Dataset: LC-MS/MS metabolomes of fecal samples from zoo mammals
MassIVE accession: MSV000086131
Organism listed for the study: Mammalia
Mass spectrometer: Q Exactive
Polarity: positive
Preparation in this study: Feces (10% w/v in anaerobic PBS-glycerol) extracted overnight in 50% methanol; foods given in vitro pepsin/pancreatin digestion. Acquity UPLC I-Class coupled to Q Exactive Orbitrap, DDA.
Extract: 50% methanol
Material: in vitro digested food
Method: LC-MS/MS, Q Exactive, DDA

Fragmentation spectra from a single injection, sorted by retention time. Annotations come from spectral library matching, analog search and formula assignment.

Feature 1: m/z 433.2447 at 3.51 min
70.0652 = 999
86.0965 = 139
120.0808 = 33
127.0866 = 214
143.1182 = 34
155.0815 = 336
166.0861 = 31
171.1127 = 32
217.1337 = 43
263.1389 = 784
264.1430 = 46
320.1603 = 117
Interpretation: C22H33N4O5+; most likely C22H32N4O5 as [M+H]+. No structure assigned. (p = 1.00).
Structure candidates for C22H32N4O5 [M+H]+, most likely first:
CC(C)CC(N)C(=O)NCC(=O)N1CCCC1C(=O)NC(Cc1ccccc1)C(=O)O (in silico): 9%
CCC(C)C(N)C(=O)NCC(=O)N1CCCC1C(=O)NC(Cc1ccccc1)C(=O)O (in silico): 5%
other: 86%
Peak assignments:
70.0652 C4H8N+
86.0965 C5H12N+
127.0866 C6H11N2O+
155.0815 C7H11N2O2+
217.1337 C13H17N2O+
263.1389 C14H19N2O3+
320.1603 C16H22N3O4+

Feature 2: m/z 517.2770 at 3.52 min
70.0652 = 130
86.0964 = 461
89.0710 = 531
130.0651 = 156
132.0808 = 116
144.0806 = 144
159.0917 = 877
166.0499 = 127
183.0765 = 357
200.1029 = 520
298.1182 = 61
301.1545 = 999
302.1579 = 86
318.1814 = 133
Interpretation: C25H37N6O6+; most likely C25H36N6O6 as [M+H]+. No structure assigned. Class: Polypeptides. (p = 0.99).
Structure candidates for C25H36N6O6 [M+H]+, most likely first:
CC(C)CC(NC(=O)C(Cc1c[nH]c2ccccc12)NC(=O)C(CCC(N)=O)NC(=O)C(C)N)C(=O)O (in silico): 7%
CCC(C)C(NC(=O)C(Cc1c[nH]c2ccccc12)NC(=O)C(CCC(N)=O)NC(=O)C(C)N)C(=O)O (in silico): 4%
other: 89%
Peak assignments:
70.0652 C4H8N+
86.0964 C5H12N+
89.0710 C3H9N2O+
130.0651 C9H8N+
132.0808 C9H10N+
144.0806 C10H10N+
159.0917 C10H11N2+
166.0499 C8H8NO3+
183.0765 C8H11N2O3+
200.1029 C8H14N3O3+
298.1182 C16H16N3O3+
301.1545 C17H21N2O3+
318.1814 C17H24N3O3+

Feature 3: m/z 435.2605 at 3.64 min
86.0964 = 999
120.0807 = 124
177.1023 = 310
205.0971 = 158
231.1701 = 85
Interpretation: C22H35N4O5+; most likely C22H34N4O5 as [M+H]+. No structure assigned. (p = 1.00).
Peak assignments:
86.0964 C5H12N+
120.0807 C8H10N+
177.1023 C10H13N2O+
205.0971 C11H13N2O2+
231.1701 C11H23N2O3+

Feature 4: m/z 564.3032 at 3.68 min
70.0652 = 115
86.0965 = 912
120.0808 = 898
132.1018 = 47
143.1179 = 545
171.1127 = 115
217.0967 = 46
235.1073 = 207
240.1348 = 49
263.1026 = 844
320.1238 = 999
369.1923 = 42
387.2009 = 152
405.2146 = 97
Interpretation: C27H42N5O8+; most likely C27H41N5O8 as [M+H]+. No structure assigned. (p = 1.00).
Peak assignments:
70.0652 C4H8N+
86.0965 C5H12N+
120.0808 C8H10N+
132.1018 C6H14NO2+
143.1179 C7H15N2O+
171.1127 C8H15N2O2+
217.0967 C12H13N2O2+
235.1073 C12H15N2O3+
240.1348 C11H18N3O3+
263.1026 C13H15N2O4+
320.1238 C15H18N3O5+
369.1923 C20H25N4O3+
387.2009 C19H31O8+

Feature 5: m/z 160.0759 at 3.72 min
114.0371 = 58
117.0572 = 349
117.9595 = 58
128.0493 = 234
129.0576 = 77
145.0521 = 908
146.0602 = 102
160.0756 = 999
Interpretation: The ion is C10H10NO+. (p = 0.99).
Peak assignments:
117.0572 C8H7N+•
128.0493 C9H6N+ (loss of CH4O)
145.0521 C9H7NO+•
146.0602 C9H8NO+ (loss of CH2)
160.0756 precursor

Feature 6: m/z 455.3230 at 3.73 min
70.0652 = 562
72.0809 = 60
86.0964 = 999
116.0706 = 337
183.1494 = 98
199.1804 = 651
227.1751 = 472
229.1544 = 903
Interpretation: The ion is C23H43N4O5+. (p = 1.00).
Peak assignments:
70.0652 C4H8N+
72.0809 C4H10N+
86.0964 C5H12N+
116.0706 C5H10NO2+
183.1494 C10H19N2O+
199.1804 C11H23N2O+
227.1751 C12H23N2O2+
229.1544 C11H21N2O3+

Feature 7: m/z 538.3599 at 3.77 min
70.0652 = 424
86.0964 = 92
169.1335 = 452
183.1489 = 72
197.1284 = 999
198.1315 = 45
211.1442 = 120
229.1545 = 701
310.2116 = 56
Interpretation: C27H48N5O6+; most likely C27H47N5O6 as [M+H]+. No structure assigned. Class: Polypeptides. (p = 0.98).
Structure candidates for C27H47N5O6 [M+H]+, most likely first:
CCC(C)C(NC(=O)C1CCCN1C(=O)C(CC(C)C)NC(=O)C(NC(=O)C1CCCN1)C(C)C)C(=O)O (in silico): 7%
CCC(C)C(N)C(=O)N1CCCC1C(=O)NC(C(=O)N1CCCC1C(=O)NC(CC(C)C)C(=O)O)C(C)C (in silico): 3%
other: 90%
Peak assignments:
70.0652 C4H8N+
86.0964 C5H12N+
169.1335 C9H17N2O+
183.1489 C10H19N2O+
197.1284 C10H17N2O2+
211.1442 C11H19N2O2+
229.1545 C11H21N2O3+
310.2116 C16H28N3O3+

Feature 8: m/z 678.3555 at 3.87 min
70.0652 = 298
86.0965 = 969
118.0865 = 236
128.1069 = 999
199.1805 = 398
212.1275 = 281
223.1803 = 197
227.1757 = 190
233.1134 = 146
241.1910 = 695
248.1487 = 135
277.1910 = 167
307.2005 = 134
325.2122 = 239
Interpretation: C29H52N5O13+; most likely C29H51N5O13 as [M+H]+. No structure assigned. Class: Carboxylic acids and derivatives. (p = 0.98).
Peak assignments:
70.0652 C4H8N+
86.0965 C5H12N+
118.0865 C5H12NO2+
128.1069 C7H14NO+
199.1805 C11H23N2O+
212.1275 C11H18NO3+
223.1803 C13H23N2O+
227.1757 C12H23N2O2+
233.1134 C9H17N2O5+
241.1910 C13H25N2O2+
248.1487 C11H22NO5+
277.1910 C16H25N2O2+
307.2005 C15H25N5O2+•
325.2122 C17H29N2O4+

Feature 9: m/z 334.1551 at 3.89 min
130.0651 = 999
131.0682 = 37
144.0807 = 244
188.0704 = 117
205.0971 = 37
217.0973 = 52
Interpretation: [M+H]+ of C20H19N3O2; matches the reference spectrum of O=C(O)C(Cc1c[nH]c2ccccc12)NCc1c[nH]c2ccccc12.
Peak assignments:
130.0651 C9H8N+ indolylmethyl (quinolinium)
144.0807 C10H10N+
188.0704 C11H10NO2+ from *C(Cc1c[nH]c2ccccc12)C(=O)O
205.0971 C11H13N2O2+
217.0973 C12H13N2O2+

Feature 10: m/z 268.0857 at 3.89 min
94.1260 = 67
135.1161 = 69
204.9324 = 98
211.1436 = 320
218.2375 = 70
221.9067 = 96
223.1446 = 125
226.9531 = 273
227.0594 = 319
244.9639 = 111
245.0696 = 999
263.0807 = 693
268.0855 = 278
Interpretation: No confident match or formula.

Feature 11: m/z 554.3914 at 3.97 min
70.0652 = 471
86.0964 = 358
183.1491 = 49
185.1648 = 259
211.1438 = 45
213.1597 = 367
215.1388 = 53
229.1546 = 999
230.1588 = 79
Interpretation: The ion is C28H52N5O6+. (p = 0.99).
Peak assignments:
70.0652 C4H8N+
86.0964 C5H12N+
183.1491 C10H19N2O+
185.1648 C10H21N2O+
211.1438 C11H19N2O2+
213.1597 C11H21N2O2+
215.1388 C10H19N2O3+
229.1546 C11H21N2O3+

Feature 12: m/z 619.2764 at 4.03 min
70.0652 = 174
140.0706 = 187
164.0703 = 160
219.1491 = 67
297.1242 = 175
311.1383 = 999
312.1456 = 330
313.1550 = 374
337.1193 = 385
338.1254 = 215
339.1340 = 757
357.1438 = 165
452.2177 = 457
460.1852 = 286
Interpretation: C33H39N4O8+; most likely C33H38N4O8 as [M+H]+. No structure assigned. Class: Tetrapyrroles and derivatives. (p = 0.93).
Structure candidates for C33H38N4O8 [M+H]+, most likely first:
C=CC1=C(C)C(Cc2[nH]c(C3c4[nH]c(CC5NC(=O)C(C)=C5CCO)c(C)c4C(=O)C3C(=O)O)c(CCC(=O)O)c2C)NC1=O (in silico): 17%
other: 83%
Peak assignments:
70.0652 C4H8N+
140.0706 C7H10NO2+
164.0703 C9H10NO2+
219.1491 C13H19N2O+
297.1242 C17H17N2O3+
311.1383 C18H19N2O3+
313.1550 C18H21N2O3+
337.1193 C19H17N2O4+
338.1254 C19H18N2O4+•
339.1340 C19H19N2O4+
357.1438 C19H21N2O5+
452.2177 C25H30N3O5+
460.1852 C26H26N3O5+

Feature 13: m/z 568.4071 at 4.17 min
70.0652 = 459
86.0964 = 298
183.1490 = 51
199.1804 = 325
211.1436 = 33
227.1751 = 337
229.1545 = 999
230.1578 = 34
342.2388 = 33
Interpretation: C29H54N5O6+; most likely C29H53N5O6 as [M+H]+. No structure assigned. (p = 0.97).
Peak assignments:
70.0652 C4H8N+
86.0964 C5H12N+
183.1490 C10H19N2O+
199.1804 C11H23N2O+
227.1751 C12H23N2O2+
229.1545 C11H21N2O3+

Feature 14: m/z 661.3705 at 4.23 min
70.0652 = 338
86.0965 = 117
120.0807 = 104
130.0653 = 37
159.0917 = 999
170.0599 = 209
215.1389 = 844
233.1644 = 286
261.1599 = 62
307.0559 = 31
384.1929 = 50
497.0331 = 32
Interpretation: C36H49N6O6+; most likely C36H48N6O6 as [M+H]+. No structure assigned. (p = 0.99).
Peak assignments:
70.0652 C4H8N+
86.0965 C5H12N+
120.0807 C8H10N+
159.0917 C10H11N2+
170.0599 C11H8NO+
215.1389 C10H19N2O3+
233.1644 C14H21N2O+
261.1599 C15H21N2O2+

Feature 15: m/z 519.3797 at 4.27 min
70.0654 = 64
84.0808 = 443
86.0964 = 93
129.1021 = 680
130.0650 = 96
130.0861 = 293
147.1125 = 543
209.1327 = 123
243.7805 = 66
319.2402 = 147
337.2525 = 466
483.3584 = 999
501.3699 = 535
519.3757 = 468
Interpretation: The ion is C30H51N2O5+. (p = 1.00).
Peak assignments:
70.0654 C4H8N+
84.0808 C5H10N+
86.0964 C5H12N+
129.1021 C6H13N2O+
130.0650 C9H8N+
130.0861 C6H12NO2+
147.1125 C6H15N2O2+
209.1327 C16H17+
483.3584 C30H47N2O3+ (loss of 2 H2O)
501.3699 C30H49N2O4+ (loss of H2O)
519.3757 precursor

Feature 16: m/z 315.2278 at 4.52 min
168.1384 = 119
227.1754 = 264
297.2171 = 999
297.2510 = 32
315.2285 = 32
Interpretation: C16H31N2O4+; most likely C16H30N2O4 as [M+H]+. No structure assigned. (p = 0.72).
Peak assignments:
168.1384 C10H18NO+
227.1754 C12H23N2O2+ (loss of C4H8O2)
297.2171 C16H29N2O3+ (loss of H2O)
315.2285 precursor

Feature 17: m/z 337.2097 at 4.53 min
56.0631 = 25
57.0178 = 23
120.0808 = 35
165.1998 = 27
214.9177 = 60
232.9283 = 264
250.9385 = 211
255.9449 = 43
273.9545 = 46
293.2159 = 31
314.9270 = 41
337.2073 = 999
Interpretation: Unassigned.

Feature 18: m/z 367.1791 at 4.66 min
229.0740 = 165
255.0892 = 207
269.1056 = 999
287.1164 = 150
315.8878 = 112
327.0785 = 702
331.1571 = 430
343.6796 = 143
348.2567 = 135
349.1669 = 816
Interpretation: No annotation.

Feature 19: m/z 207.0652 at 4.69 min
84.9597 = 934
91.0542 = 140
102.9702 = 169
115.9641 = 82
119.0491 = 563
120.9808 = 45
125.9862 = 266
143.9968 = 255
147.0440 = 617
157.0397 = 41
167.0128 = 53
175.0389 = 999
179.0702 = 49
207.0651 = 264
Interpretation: The ion is C11H11O4+. Class: Cinnamic acids and derivatives. May be an in-source fragment. (p = 1.00).
Peak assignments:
91.0542 C7H7+
119.0491 C8H7O+ (loss of C3H4O3)
147.0440 C9H7O2+ (loss of C2H4O2)
175.0389 C10H7O3+ (loss of CH4O)
179.0702 C10H11O3+ (loss of CO)
207.0651 precursor

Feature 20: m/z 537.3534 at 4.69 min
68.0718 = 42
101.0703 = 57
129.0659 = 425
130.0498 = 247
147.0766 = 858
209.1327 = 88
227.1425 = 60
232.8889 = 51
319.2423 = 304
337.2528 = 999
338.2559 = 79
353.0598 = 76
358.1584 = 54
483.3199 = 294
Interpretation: Formula C29H48N2O7, ion [M+H]+. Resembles Gln-CA (NC(=O)CCC(NC(=O)CCC(C)C1CCC2C3C(O)CC4CC(O)CCC4(C)C3CC(O)C12C)C(=O)O) but not peak for peak; possibly an isomer.
Peak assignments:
101.0703 C4H9N2O+
129.0659 C5H9N2O2+
130.0498 C5H8NO3+
147.0766 C5H11N2O3+
209.1327 C16H17+
227.1425 C16H19O+
483.3199 C26H45NO7+•

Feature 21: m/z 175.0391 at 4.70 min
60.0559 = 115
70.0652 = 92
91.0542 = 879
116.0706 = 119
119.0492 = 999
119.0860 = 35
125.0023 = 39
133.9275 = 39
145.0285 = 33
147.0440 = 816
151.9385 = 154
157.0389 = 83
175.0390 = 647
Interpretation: The ion is C10H7O3+. May be an in-source fragment. (p = 0.98).
Peak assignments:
91.0542 C7H7+ (loss of C3O3)
119.0492 C8H7O+ (loss of C2O2)
147.0440 C9H7O2+ (loss of CO)
175.0390 precursor

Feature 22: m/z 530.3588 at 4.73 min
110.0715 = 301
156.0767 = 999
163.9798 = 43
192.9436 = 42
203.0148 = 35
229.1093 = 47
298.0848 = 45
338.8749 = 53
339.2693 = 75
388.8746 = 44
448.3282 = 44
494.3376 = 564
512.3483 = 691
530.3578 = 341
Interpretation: His-DCA, C30H47N3O5, [M+H]+, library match (level 2). SMILES CC(CCC(=O)NC(Cc1c[nH]cn1)C(=O)O)C1CCC2C3CCC4CC(O)CCC4(C)C3CC(O)C12C Could also be His-CDCA (CC(CCC(=O)NC(Cc1c[nH]cn1)C(=O)O)C1CCC2C3C(O)CC4CC(O)CCC4(C)C3CCC12C).
Peak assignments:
110.0715 C5H8N3+
156.0767 C6H10N3O2+
339.2693 C24H35O+
494.3376 C30H44N3O3+ (loss of 2 H2O)
512.3483 C30H46N3O4+ (loss of H2O)
530.3578 precursor

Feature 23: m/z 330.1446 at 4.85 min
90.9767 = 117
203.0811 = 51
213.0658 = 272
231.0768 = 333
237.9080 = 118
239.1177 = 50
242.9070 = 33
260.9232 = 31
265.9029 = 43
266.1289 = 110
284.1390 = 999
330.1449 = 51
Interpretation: C17H20N3O4+; most likely C17H19N3O4 as [M+H]+. No structure assigned. (p = 0.95).
Structure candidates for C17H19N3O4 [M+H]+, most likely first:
Cc1cc(=O)c(C(=O)NC(C(=O)O)C(C)C)nn1-c1ccccc1 (in silico): 17%
other: 83%
Peak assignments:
203.0811 C11H11N2O2+
213.0658 C12H9N2O2+
231.0768 C12H11N2O3+ (loss of C5H9NO)
239.1177 C15H15N2O+ (loss of C2H5NO3)
266.1289 C16H16N3O+ (loss of CH2O2 + H2O)
284.1390 C16H18N3O2+ (loss of CH2O2)
330.1449 precursor

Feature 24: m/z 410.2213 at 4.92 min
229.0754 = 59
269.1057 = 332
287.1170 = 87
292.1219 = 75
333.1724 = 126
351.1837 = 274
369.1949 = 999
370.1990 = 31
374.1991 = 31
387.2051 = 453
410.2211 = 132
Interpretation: No confident match or formula.

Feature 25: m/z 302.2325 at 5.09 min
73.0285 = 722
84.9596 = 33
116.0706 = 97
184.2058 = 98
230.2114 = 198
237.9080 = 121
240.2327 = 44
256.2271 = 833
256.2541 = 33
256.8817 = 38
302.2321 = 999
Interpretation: Ion formula probably C16H32NO4+. (p = 0.89).
Peak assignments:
73.0285 C3H5O2+
116.0706 C5H10NO2+
184.2058 C12H26N+
230.2114 C13H28NO2+ (loss of C3H4O2)
240.2327 C15H30NO+ (loss of CH2O3)
256.2271 C15H30NO2+ (loss of CH2O2)
302.2321 precursor

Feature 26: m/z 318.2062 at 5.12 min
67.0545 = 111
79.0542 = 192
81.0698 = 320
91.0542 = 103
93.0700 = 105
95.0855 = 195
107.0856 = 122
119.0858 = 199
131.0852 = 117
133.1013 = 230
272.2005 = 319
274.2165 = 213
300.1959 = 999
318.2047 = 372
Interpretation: The ion is C19H28NO3+. (p = 0.99).
Peak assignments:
67.0545 C5H7+
79.0542 C6H7+
81.0698 C6H9+
91.0542 C7H7+
93.0700 C7H9+
95.0855 C7H11+
107.0856 C8H11+
119.0858 C9H11+
131.0852 C10H11+
133.1013 C10H13+
272.2005 C18H26NO+ (loss of CH2O2)
274.2165 C18H28NO+ (loss of CO2)
300.1959 C19H26NO2+ (loss of H2O)
318.2047 precursor

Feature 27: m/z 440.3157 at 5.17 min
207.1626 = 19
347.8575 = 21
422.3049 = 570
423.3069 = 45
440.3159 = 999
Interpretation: The ion is C28H42NO3+. (p = 0.99).
Peak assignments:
422.3049 C28H40NO2+ (loss of H2O)
440.3159 precursor

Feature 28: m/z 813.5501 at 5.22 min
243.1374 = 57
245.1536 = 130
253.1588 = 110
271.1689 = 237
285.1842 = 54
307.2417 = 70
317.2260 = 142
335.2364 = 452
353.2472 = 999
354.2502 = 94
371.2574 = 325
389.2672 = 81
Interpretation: The ion is C48H77O10+. (p = 1.00).
Structure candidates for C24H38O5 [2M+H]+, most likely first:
3-alpha-7-beta-12-keto, CC(CCC(=O)O)C1CCC2C3C(O)CC4CC(O)CCC4(C)C3CC(=O)C12C: 30%
other: 70%
Peak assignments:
243.1374 C16H19O2+
245.1536 C16H21O2+
253.1588 C18H21O+
271.1689 C18H23O2+
285.1842 C19H25O2+
307.2417 C23H31+
317.2260 C24H29+
335.2364 C24H31O+
353.2472 C24H33O2+
371.2574 C24H35O3+

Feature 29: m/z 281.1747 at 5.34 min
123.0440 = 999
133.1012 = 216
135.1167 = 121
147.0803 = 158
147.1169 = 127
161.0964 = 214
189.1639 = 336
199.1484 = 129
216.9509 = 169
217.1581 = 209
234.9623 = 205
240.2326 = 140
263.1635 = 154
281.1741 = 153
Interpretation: The ion is C16H25O4+. (p = 1.00).
Structure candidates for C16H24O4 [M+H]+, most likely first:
CC1CCCC=CC2CC(O)CC2C(O)C=CC(=O)O1: 11%
other: 89%
Peak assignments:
123.0440 C7H7O2+
133.1012 C10H13+
135.1167 C10H15+
147.0803 C10H11O+
147.1169 C11H15+
161.0964 C11H13O+
189.1639 C14H21+ (loss of C2H4O4)
199.1484 C15H19+ (loss of CH6O4)
217.1581 C15H21O+ (loss of CH2O2 + H2O)
263.1635 C16H23O3+ (loss of H2O)
281.1741 precursor

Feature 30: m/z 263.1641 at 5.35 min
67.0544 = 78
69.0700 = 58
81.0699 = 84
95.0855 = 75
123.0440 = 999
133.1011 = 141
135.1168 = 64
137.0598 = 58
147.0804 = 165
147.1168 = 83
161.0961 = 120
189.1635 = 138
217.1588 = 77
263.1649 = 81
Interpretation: The ion is C16H23O3+. (p = 0.99) Co-elutes with 29, which gives this ion as a fragment: possibly formed in the source.
Peak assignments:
67.0544 C5H7+
69.0700 C5H9+
81.0699 C6H9+
95.0855 C7H11+
123.0440 C7H7O2+
133.1011 C10H13+
135.1168 C10H15+
137.0598 C8H9O2+
147.0804 C10H11O+
147.1168 C11H15+
161.0961 C11H13O+
189.1635 C14H21+ (loss of C2H2O3)
217.1588 C15H21O+ (loss of CH2O2)
263.1649 precursor
